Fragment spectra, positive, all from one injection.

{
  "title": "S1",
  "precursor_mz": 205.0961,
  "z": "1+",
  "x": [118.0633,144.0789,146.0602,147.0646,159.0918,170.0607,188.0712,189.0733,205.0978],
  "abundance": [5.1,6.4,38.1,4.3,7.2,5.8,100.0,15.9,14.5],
  "ann": ["C8H8N+ (C3H5NO2 lost)","C10H10N+ (CH3NO2 lost)","C9H8NO+ (C2H5NO lost)","","C10H11N2+ (CH2O2 lost)","C11H8NO+ (H2O + NH3 lost)","C11H10NO2+ (NH3 lost)","","precursor"]
}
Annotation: Level 2: Tryptophan | C11H12N2O2 | [M+H]+ | NC(Cc1c[nH]c2ccccc12)C(=O)O The spectrum does not separate it from O=C(O)CNCc1c[nH]c2ccccc12. RT 65 s.

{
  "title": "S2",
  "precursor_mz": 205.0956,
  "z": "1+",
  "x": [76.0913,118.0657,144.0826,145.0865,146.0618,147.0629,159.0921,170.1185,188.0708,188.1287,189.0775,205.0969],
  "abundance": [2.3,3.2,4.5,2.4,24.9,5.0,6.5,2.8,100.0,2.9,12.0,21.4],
  "ann": ["","C8H8N+ (C3H5NO2 lost)","","","C9H8NO+ (C2H5NO lost)","","C10H11N2+ (CH2O2 lost)","","C11H10NO2+ (NH3 lost)","","","precursor"]
}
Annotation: Tryptophan, C11H12N2O2, [M+H]+, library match (level 2). SMILES C(c1c[nH]c2ccccc12)C(N)C(=O)O The spectrum does not separate it from O=C(O)CNCc1c[nH]c2ccccc12. RT 69 s.

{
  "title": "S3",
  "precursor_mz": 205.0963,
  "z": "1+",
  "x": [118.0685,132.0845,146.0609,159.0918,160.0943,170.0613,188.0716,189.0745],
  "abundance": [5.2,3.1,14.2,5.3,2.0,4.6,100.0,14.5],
  "ann": ["","","C9H8NO+ (C2H5NO lost)","C10H11N2+ (CH2O2 lost)","","C11H8NO+ (H2O + NH3 lost)","C11H10NO2+ (NH3 lost)",""]
}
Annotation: [M+H]+, C11H12N2O2, NC(Cc1c[nH]c2ccccc12)C(=O)O, Tryptophan [level 2] Alternative with the same formula: O=C(O)CNCc1c[nH]c2ccccc12. RT 70 s.

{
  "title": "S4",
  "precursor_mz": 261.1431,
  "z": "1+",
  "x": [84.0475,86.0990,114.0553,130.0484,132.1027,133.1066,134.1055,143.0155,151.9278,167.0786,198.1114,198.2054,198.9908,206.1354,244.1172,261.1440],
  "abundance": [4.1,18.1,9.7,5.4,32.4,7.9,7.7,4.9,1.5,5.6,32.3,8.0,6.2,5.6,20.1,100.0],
  "ann": ["","","","C5H8NO3+ (C6H13NO2 lost)","C6H14NO2+ (C5H7NO3 lost)","","","","","","C10H16NO3+ (CH5NO2 lost)","","","","C11H18NO5+ (NH3 lost)","precursor"]
}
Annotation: Formula C11H20N2O5, ion [M+H]+. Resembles gamma-Glutamylleucine (CC(C)CC(N=C(O)CCC(N)C(=O)O)C(=O)O) but not peak for peak; possibly an isomer. RT 101 s.

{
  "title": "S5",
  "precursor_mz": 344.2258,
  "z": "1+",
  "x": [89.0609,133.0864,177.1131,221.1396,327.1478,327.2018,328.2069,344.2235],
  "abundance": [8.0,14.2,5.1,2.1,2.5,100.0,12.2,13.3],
  "ann": ["C4H9O2+ (*CCOCCO)","C6H13O3+ (*CCOCCOCCO)","C8H17O4+ (*CCOCCOCCOCCO)","","","C14H31O8+ (NH3 lost)","","precursor"]
}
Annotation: C14H30O8, seen as [M+NH4]+; assigned to heptaethylene glycol, OCCOCCOCCOCCOCCOCCOCCO. RT 134 s.
Ranked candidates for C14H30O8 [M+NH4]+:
heptaethylene glycol, OCCOCCOCCOCCOCCOCCOCCO (0.96)
not listed (0.04)

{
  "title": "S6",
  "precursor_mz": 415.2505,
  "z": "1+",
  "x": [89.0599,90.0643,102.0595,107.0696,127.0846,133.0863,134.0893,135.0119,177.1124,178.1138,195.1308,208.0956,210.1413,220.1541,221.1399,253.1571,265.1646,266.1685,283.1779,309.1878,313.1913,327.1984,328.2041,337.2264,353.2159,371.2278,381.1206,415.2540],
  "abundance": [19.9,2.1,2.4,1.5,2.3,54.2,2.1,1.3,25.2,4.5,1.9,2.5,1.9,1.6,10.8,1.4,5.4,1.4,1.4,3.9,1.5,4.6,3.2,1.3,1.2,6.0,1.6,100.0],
  "ann": ["C4H9O2+ (*CCOCCO)","","","C4H11O3+ (*OCCOCCO)","","C6H13O3+ (*CCOCCOCCO)","","","C8H17O4+ (*CCOCCOCCOCCO)","","","","","","C10H21O5+ (*CCOCCOCCOCCOCCO)","","C12H25O6+ (*CCOCCOCCOCCOCCOCCO)","","C12H27O7+ (*OCCOCCOCCOCCOCCOCCO)","C14H29O7+ (*CCOCCOCCOCCOCCOCCOCCO)","","C14H31O8+ (*OCCOCCOCCOCCOCCOCCOCCO)","","","C16H33O8+ (*CCOCCOCCOCCOCCOCCOCCOCCO)","C16H35O9+ (C2H4O lost)","","precursor"]
}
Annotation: C18H38O10, seen as [M+H]+. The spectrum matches Nonaethylene glycol, OCCOCCOCCOCCOCCOCCOCCOCCOCCO (MSI level 2). RT 155 s.

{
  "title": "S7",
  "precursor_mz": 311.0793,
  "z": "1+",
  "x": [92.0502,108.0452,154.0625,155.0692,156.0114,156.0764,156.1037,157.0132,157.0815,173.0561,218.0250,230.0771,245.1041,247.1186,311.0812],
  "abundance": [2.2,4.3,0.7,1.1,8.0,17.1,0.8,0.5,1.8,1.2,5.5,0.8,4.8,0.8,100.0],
  "ann": ["C6H6N+","C6H6NO+","","C8H11O3+ (C4H4N4OS lost)","C6H6NO2S+ (C6H9N3O2 lost)","C6H10N3O2+ (C6H5NO2S lost)","","","","C6H9N2O4+ (C6H6N2S lost)","","","C12H13N4O2+ (H2O2S lost)","C12H15N4O2+ (O2S lost)","precursor"]
}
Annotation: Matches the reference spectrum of Sulfadimethoxine. Formula C12H14N4O4S, ion [M+H]+, structure COc1cc(NS(=O)(=O)c2ccc(N)cc2)nc(OC)n1. The spectrum does not separate it from Sulfadoxine (COc1ncnc(NS(=O)(=O)c2ccc(N)cc2)c1OC). RT 206 s.

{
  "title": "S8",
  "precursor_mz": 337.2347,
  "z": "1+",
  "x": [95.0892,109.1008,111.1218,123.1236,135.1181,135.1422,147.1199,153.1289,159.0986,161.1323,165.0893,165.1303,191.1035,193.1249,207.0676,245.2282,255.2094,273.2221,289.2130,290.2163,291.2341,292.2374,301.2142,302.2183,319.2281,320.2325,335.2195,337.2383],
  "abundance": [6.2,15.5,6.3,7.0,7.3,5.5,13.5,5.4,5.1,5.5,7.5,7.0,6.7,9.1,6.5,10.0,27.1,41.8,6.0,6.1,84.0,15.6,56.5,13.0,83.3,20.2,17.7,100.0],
  "ann": ["","C8H13+","","","C10H15+","","","C10H17O+ (C10H16O3 lost)","","C12H17+ (C8H16O4 lost)","C10H13O2+ (C10H20O2 lost)","","","","","C18H29+ (C2H4O4 lost)","C19H27+ (CH6O4 lost)","C19H29O+ (CH2O2 + H2O lost)","C19H29O2+ (CH4O2 lost)","","C19H31O2+ (CH2O2 lost)","","C20H29O2+ (2 H2O lost)","","C20H31O3+ (H2O lost)","","","precursor"]
}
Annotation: Likely formula C20H32O4 ([M+H]+, ion C20H33O4+). RT 323 s.

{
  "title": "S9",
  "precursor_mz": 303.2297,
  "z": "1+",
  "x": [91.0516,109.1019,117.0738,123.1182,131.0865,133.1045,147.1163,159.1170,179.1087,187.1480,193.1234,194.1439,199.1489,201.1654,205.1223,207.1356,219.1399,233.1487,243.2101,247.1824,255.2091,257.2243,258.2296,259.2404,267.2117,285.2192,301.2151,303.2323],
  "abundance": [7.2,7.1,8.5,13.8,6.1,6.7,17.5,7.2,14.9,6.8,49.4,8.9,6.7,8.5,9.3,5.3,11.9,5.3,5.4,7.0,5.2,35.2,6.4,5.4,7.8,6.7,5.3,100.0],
  "ann": ["","C8H13+ (C12H18O2 lost)","","C9H15+ (C11H16O2 lost)","C10H11+ (C10H20O2 lost)","","C11H15+ (C9H16O2 lost)","C12H15+ (C8H16O2 lost)","","C14H19+ (C6H12O2 lost)","C12H17O2+ (C8H14 lost)","","C15H19+ (C5H12O2 lost)","C15H21+ (C5H10O2 lost)","C13H17O2+ (C7H14 lost)","C13H19O2+ (C7H12 lost)","C14H19O2+ (C6H12 lost)","","C18H27+ (C2H4O2 lost)","","C19H27+ (CH4O2 lost)","C19H29+ (CH2O2 lost)","","C19H31+ (CO2 lost)","C20H27+ (2 H2O lost)","C20H29O+ (H2O lost)","","precursor"]
}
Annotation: The ion is C20H31O2+. RT 370 s.
Ranked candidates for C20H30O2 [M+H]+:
(5xi,9xi,13alpha)-Pimara-7,15-dien-18-oic acid, C=CC1(C)CCC2C(=CCC3C(C)(C(=O)O)CCCC23C)C1 (0.25)
not listed (0.75)

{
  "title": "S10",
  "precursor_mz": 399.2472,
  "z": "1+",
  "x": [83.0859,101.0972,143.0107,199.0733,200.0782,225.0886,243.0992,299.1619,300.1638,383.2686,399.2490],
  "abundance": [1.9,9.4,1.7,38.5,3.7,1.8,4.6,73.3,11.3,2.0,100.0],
  "ann": ["C6H11+","C6H13O+","","","","C8H18O5P+ (C10H22O2 lost)","C8H20O6P+ (C10H20O lost)","C12H28O6P+ (C6H12O lost)","","","precursor"]
}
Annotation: Tri(butoxyethyl)phosphate, C18H39O7P, [M+H]+, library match (level 2). SMILES CCCCOCCOP(=O)(OCCOCCCC)OCCOCCCC The spectrum does not separate it from CCCCOC(C)OP(=O)(OC(C)OCCCC)OC(C)OCCCC. RT 371 s.

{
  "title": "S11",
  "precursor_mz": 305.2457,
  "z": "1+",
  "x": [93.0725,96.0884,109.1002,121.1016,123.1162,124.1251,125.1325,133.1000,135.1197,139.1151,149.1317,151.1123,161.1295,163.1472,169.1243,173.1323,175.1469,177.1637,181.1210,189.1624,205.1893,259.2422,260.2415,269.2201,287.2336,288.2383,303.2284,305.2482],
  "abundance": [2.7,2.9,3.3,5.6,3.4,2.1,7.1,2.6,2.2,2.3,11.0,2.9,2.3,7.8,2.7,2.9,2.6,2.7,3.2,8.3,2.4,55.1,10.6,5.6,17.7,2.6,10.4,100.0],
  "ann": ["","","C8H13+ (C12H20O2 lost)","C9H13+ (C11H20O2 lost)","C9H15+ (C11H18O2 lost)","","C9H17+ (C11H16O2 lost)","C10H13+ (C10H20O2 lost)","","","C11H17+ (C9H16O2 lost)","C10H15O+ (C10H18O lost)","","C12H19+ (C8H14O2 lost)","","C13H17+ (C7H16O2 lost)","C13H19+ (C7H14O2 lost)","C13H21+ (C7H12O2 lost)","C11H17O2+ (C9H16 lost)","C14H21+ (C6H12O2 lost)","","C19H31+ (CH2O2 lost)","","","C20H31O+ (H2O lost)","","","precursor"]
}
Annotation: The ion is C20H33O2+. RT 440 s.

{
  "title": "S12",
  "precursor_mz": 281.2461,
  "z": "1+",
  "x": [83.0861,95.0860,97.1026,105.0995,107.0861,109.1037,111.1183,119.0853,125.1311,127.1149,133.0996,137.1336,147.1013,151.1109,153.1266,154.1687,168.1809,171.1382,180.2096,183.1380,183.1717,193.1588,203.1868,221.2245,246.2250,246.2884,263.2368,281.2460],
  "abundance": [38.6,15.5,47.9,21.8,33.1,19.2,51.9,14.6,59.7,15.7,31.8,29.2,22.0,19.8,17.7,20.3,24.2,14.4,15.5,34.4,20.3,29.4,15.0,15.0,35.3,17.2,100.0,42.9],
  "ann": ["C6H11+ (C12H22O2 lost)","C7H11+ (C11H22O2 lost)","C7H13+ (C11H20O2 lost)","","C8H11+ (C10H22O2 lost)","","C8H15+ (C10H18O2 lost)","C9H11+ (C9H22O2 lost)","C9H17+ (C9H16O2 lost)","","C10H13+ (C8H20O2 lost)","C10H17+ (C8H16O2 lost)","","C10H15O+ (C8H18O lost)","C10H17O+ (C8H16O lost)","","","C10H19O2+ (C8H14 lost)","","C11H19O2+ (C7H14 lost)","","C13H21O+ (C5H12O lost)","","C16H29+ (C2H4O2 lost)","","","C18H31O+ (H2O lost)","precursor"]
}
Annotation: The ion is C18H33O2+. RT 442 s.

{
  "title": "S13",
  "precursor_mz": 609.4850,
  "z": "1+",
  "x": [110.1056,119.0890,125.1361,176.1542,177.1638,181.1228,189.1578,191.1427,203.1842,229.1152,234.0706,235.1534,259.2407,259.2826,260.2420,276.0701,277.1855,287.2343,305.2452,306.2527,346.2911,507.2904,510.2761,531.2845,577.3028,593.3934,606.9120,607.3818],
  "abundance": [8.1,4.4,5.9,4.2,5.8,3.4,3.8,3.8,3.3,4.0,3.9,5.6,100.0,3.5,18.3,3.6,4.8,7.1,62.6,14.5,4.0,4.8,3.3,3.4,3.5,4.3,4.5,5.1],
  "ann": ["","","","","C13H21+","","","","","","","","C19H31+","","","","","C20H31O+","C20H33O2+","","","","","","","","",""]
}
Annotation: The ion is C40H65O4+. RT 442 s.

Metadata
Source: Homo sapiens
MS platform: maXis
Preparation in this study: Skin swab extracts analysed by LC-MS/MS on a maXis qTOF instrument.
Material: skin swab extract
Data set: skin swabs
MassIVE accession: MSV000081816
